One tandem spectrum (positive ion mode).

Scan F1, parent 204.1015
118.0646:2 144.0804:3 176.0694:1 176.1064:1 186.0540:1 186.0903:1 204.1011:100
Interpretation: C12H14NO2+; most likely C12H13NO2 as [M+H]+. No structure assigned. (p = 0.77). Retention 2.3 min.
Ranked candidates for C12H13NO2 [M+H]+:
- Indole-3-butyric acid, O=C(O)CCCc1c[nH]c2ccccc12 0.14
- 3-(1H-indol-3-yl)butanoic acid, CC(CC(=O)O)c1c[nH]c2ccccc12 0.09
- something else 0.77

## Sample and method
Source given for the study: environmental samples
Instrument: LTQ Orbitrap Elite
Run details: material: sea spray aerosol on filter
Study: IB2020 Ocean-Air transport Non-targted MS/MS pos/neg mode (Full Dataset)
